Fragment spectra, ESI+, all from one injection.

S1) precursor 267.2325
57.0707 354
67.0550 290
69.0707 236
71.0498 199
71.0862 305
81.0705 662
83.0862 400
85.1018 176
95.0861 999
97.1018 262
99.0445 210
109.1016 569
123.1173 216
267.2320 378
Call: Fragments: 109.1016 C8H13+, 95.0861 C7H11+, 83.0862 C6H11+, 81.0705 C6H9+, 71.0862 C5H11+, 57.0707 C4H9+. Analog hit: FA 18:1 | [M+H]+ | delta -16.0313 | -CH4. 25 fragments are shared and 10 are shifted. That gives C17H30O2 ([M+H]+). The scaffold is a hypothesis. Observed at 326 s.

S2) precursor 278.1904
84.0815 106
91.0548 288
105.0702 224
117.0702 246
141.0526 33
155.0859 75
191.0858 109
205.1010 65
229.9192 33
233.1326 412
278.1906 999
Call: C20H23N, seen as [M+H]+. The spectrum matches Amitriptyline, CN(C)CCC=C1c2ccccc2CCc2ccccc21 (MSI level 2). Observed at 261 s.

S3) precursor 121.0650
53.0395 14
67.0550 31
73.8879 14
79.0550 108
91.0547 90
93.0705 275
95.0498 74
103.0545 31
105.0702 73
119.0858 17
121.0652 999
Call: Main product ions: 95.0498 C6H7O+, 93.0705 C7H9+, 91.0547 C7H7+, 79.0550 C6H7+. Ion formula C8H9O+; adduct and structure open. Likely class: Benzene and substituted derivatives. Estimated probability 1.00. Observed at 299 s.

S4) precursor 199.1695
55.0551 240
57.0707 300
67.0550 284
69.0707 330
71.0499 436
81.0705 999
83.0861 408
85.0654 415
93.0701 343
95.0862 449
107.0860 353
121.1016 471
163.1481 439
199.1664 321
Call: Peaks explained: 121.1016 C9H13+, 81.0705 C6H9+. Ion formula C12H23O2+; adduct and structure open. Estimated probability 1.00. Observed at 292 s.

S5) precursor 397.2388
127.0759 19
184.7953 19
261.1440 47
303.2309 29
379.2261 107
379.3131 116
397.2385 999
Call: No annotation. Observed at 284 s.

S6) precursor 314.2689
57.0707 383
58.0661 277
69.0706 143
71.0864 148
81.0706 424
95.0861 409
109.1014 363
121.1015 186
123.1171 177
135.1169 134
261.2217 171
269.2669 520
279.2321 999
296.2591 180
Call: Fragment formulas: 279.2321 C18H31O2+, 95.0861 C7H11+, 81.0706 C6H9+, 57.0707 C4H9+. Ion formula C18H36NO3+; adduct and structure open. Estimated probability 1.00. Observed at 338 s.

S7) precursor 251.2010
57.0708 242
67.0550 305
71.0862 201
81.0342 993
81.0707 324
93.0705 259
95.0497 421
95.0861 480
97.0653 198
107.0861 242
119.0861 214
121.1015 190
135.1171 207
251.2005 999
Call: Fragment formulas: 95.0861 C7H11+, 95.0497 C6H7O+, 81.0342 C5H5O+. Ion formula C16H27O2+; adduct and structure open. Estimated probability 0.99. Observed at 310 s.

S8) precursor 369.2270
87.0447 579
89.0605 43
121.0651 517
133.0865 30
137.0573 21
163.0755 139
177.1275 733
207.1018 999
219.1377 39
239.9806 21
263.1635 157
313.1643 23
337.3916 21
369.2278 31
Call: Fragment formulas: 207.1018 C12H15O3+, 177.1275 C12H17O+, 121.0651 C8H9O+, 87.0447 C4H7O2+. Ion formula C20H33O6+; adduct and structure open. Estimated probability 1.00. Observed at 295 s.

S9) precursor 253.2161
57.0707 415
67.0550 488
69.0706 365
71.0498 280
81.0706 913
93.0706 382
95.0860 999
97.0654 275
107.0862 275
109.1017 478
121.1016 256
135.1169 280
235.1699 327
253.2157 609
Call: Peaks explained: 109.1017 C8H13+, 95.0860 C7H11+, 81.0706 C6H9+, 67.0550 C5H7+. Level 3: related to FA 18:1, with -C2H6 (-30.0470 Da). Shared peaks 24, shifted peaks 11. Likely C16H28O2, observed as [M+H]+. The link is tentative. Observed at 263 s.

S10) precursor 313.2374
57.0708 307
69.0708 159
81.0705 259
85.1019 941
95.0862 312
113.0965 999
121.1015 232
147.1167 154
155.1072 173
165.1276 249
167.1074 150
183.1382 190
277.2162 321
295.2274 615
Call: Fragment formulas: 295.2274 C18H31O3+, 277.2162 C18H29O2+, 113.0965 C7H13O+, 85.1019 C6H13+. Ion formula C18H33O4+; adduct and structure open. Estimated probability 0.99. Observed at 283 s.
Ranked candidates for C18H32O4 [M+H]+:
- 10,12-dioxooctadecanoic acid, CCCCCCC(=O)CC(=O)CCCCCCCCC(=O)O 0.13
- other 0.87

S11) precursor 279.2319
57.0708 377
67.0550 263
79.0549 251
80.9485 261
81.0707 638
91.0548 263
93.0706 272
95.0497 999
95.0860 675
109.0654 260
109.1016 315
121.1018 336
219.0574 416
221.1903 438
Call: Assigned ions: 221.1903 C15H25O+, 95.0860 C7H11+, 95.0497 C6H7O+, 81.0707 C6H9+. Ion formula C18H31O2+; adduct and structure open. Estimated probability 1.00. Observed at 263 s.

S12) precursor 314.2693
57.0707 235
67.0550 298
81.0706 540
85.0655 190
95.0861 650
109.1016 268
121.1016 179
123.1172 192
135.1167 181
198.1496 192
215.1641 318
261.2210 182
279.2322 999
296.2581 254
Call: Assigned ions: 279.2322 C18H31O2+, 95.0861 C7H11+, 81.0706 C6H9+. Ion C18H36NO3+, likely [M+NH4]+ of C18H32O3; structure open. Estimated probability 0.92. Observed at 316 s.

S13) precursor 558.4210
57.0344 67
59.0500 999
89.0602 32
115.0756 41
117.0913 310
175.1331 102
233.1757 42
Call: Fragment formulas: 175.1331 C9H19O3+, 117.0913 C6H13O2+, 59.0500 C3H7O+, 57.0344 C3H5O+. [M+NH4]+ of C27H56O10: PPG (9), CC(O)COC(C)COC(C)COC(C)COC(C)COC(C)COC(C)COC(C)COC(C)CO. Likely class: Organooxygen compounds. Estimated probability 0.97. Observed at 293 s.
Ranked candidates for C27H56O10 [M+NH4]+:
- PPG (9), CC(O)COC(C)COC(C)COC(C)COC(C)COC(C)COC(C)COC(C)COC(C)CO 0.97
- other 0.03

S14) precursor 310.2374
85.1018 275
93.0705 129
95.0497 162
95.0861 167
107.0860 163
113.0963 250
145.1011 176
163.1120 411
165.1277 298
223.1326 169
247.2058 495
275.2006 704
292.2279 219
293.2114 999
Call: Fragments: 293.2114 C18H29O3+, 275.2006 C18H27O2+. Ion formula C18H32NO3+; adduct and structure open. Estimated probability 0.99. Observed at 337 s.

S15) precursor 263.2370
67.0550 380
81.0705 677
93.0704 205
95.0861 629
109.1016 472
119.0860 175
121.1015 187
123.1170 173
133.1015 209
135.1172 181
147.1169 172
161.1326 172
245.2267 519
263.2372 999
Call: Ion formula C18H31O+; adduct and structure open. Likely class: Fatty Acyls. Estimated probability 1.00. Observed at 319 s.

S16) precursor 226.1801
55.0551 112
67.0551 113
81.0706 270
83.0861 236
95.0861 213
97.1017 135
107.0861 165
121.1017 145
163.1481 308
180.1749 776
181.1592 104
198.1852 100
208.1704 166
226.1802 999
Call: Assigned ions: 180.1749 C12H22N+, 163.1481 C12H19+, 83.0861 C6H11+, 81.0706 C6H9+. Ion formula C13H24NO2+; adduct and structure open. Estimated probability 1.00. Observed at 255 s.

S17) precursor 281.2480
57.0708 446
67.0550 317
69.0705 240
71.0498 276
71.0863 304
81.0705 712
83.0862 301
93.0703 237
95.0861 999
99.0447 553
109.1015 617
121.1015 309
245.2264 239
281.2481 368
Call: Main product ions: 109.1015 C8H13+, 99.0447 C5H7O2+, 95.0861 C7H11+, 81.0705 C6H9+. Ion formula C18H33O2+; adduct and structure open. Estimated probability 1.00. Observed at 256 s.

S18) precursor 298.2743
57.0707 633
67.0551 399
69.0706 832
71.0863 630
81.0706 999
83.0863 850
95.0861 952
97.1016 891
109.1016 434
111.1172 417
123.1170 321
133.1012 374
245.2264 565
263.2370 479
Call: Fragments: 95.0861 C7H11+, 81.0706 C6H9+. Ion formula C18H36NO2+; adduct and structure open. Estimated probability 1.00. Observed at 319 s.

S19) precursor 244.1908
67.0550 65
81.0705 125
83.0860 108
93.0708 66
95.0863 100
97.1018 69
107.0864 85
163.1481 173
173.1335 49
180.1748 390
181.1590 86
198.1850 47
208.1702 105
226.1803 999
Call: Ion C13H26NO3+, likely [M+H]+ of C13H25NO3; structure open. Likely class: Fatty Acyls. Estimated probability 0.97. Observed at 258 s.
Ranked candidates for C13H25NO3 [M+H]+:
- 13-amino-13-oxotridecanoic acid, NC(=O)CCCCCCCCCCCC(=O)O (in silico) 0.21
- other 0.79

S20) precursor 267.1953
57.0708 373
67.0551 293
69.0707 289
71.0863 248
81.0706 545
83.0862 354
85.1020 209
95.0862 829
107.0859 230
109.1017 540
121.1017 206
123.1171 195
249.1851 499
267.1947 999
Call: Peaks explained: 249.1851 C16H25O2+, 109.1017 C8H13+, 95.0862 C7H11+, 83.0862 C6H11+, 81.0706 C6H9+, 57.0708 C4H9+. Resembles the [M+H]+ spectrum of FA 18:2;O (m/z 297.2424); the precursor differs by -C2H6. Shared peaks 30, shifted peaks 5. Formula C16H26O3, [M+H]+. The link is tentative. Observed at 284 s.

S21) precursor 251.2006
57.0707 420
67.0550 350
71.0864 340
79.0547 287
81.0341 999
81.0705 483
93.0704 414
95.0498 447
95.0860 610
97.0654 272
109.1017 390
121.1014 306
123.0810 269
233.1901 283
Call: Ion formula C16H27O2+; adduct and structure open. Estimated probability 0.99. Observed at 265 s.

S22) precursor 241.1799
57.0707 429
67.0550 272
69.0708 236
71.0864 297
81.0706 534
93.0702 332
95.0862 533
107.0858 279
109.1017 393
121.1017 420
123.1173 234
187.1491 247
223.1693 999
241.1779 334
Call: Main product ions: 223.1693 C14H23O2+, 81.0706 C6H9+. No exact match. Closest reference: 8-hydroxy-8-(3-octyloxiran-2-yl)octanoic acid, CCCCCCCCC1OC1C(O)CCCCCCC(=O)O ([M+H-H2O]+ 297.2424), shifted by -56.0626 (-C4H8). (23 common, 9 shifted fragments) That gives C14H25O3+. The scaffold is a hypothesis. Observed at 253 s.

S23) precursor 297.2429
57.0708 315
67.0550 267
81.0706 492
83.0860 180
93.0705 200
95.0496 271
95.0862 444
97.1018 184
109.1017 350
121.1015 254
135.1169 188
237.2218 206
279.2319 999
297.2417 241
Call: Peaks explained: 279.2319 C18H31O2+, 109.1017 C8H13+, 95.0862 C7H11+, 95.0496 C6H7O+, 81.0706 C6H9+, 57.0708 C4H9+. Ion formula C18H33O3+; adduct and structure open. Estimated probability 1.00. Observed at 321 s.

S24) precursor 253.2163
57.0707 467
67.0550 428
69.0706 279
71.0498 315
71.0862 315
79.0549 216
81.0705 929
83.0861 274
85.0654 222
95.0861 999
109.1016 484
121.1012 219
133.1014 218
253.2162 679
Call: Fragment formulas: 95.0861 C7H11+, 81.0705 C6H9+. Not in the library, but it fragments like FA 18:1 offset by -30.0470 = -C2H6. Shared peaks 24, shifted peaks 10. That gives C16H28O2 ([M+H]+). The link is tentative. Observed at 308 s.

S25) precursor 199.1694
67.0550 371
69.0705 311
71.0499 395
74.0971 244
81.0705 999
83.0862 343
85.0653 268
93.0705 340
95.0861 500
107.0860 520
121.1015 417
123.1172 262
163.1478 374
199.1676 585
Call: Main product ions: 107.0860 C8H11+, 95.0861 C7H11+, 81.0705 C6H9+. C12H24O3, seen as [M+H-H2O]+. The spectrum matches 12-Hydroxy lauric acid, OC(=O)CCCCCCCCCCCO (MSI level 2). The spectrum does not separate it from 3-hydroxylauric acid. Compound class: Organic acids and derivatives / Hydroxy acids and derivatives. Observed at 264 s.

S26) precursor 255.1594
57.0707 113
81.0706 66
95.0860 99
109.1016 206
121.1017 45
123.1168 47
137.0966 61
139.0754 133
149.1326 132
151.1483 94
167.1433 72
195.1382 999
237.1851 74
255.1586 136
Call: Peaks explained: 195.1382 C12H19O2+, 149.1326 C11H17+, 139.0754 C8H11O2+, 109.1016 C8H13+, 95.0860 C7H11+, 57.0707 C4H9+. Ion formula C14H23O4+; adduct and structure open. Estimated probability 0.99. Observed at 283 s.

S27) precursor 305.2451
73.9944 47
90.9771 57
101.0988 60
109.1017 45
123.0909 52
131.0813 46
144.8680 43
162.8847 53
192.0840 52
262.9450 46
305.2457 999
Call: No annotation. Observed at 321 s.

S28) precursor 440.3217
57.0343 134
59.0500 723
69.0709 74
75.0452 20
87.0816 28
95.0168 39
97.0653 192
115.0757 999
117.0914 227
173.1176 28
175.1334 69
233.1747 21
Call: Main product ions: 117.0914 C6H13O2+, 115.0757 C6H11O2+, 59.0500 C3H7O+. Ion C21H46NO8+, likely [M+NH4]+ of C21H42O8; structure open. Likely class: Organooxygen compounds. Estimated probability 1.00. Observed at 259 s.
Ranked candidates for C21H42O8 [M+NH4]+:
- CC(O)COC(C)COC(C)COC(C)COC(C)COC(C)COCC1CO1 (in silico) 0.10
- CC(=O)COC(C)COC(C)COC(C)COC(C)COC(C)COC(C)CO (in silico) 0.03
- other 0.87

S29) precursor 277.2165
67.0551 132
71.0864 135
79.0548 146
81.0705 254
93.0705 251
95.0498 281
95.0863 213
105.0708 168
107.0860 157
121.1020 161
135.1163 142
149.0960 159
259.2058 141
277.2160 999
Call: Main product ions: 95.0498 C6H7O+, 81.0705 C6H9+. Ion formula C18H29O2+; adduct and structure open. Estimated probability 1.00. Observed at 279 s.

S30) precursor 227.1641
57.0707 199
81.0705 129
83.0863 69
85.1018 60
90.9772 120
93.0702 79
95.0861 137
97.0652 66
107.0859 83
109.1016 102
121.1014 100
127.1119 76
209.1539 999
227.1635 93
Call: Fragments: 209.1539 C13H21O2+, 95.0861 C7H11+, 81.0705 C6H9+, 57.0707 C4H9+. Ion formula C13H23O3+; adduct and structure open. Estimated probability 0.99. Observed at 249 s.

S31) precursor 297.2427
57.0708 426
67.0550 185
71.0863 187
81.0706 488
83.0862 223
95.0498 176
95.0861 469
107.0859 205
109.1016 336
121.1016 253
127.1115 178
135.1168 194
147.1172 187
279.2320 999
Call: Main product ions: 279.2320 C18H31O2+, 81.0706 C6H9+. Ion formula C18H33O3+; adduct and structure open. Estimated probability 1.00. Observed at 276 s.

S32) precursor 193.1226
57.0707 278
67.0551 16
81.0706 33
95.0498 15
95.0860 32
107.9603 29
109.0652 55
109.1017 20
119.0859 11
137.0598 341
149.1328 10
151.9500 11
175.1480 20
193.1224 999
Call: Assigned ions: 137.0598 C8H9O2+, 109.0652 C7H9O+, 57.0707 C4H9+. Ion formula C12H17O2+; adduct and structure open. Estimated probability 1.00. Observed at 327 s.

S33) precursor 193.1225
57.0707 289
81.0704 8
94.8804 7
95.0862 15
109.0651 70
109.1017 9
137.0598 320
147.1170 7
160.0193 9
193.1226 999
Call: Fragments: 137.0598 C8H9O2+, 109.0651 C7H9O+, 95.0862 C7H11+, 57.0707 C4H9+. Ion C12H17O2+, likely [M+H]+ of C12H16O2; structure open. Estimated probability 0.97. Observed at 306 s.
Ranked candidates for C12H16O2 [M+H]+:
- 3-tert-butyl-4-methoxybenzaldehyde, COc1ccc(C=O)cc1C(C)(C)C 0.10
- 5-tert-butyl-2-methoxybenzaldehyde, COc1ccc(C(C)(C)C)cc1C=O 0.05
- other 0.85

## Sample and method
MS platform: Q Exactive
Sample metadata: dose: 10 ug/ml
Dataset: samples run for paper
Keywords: negative mode
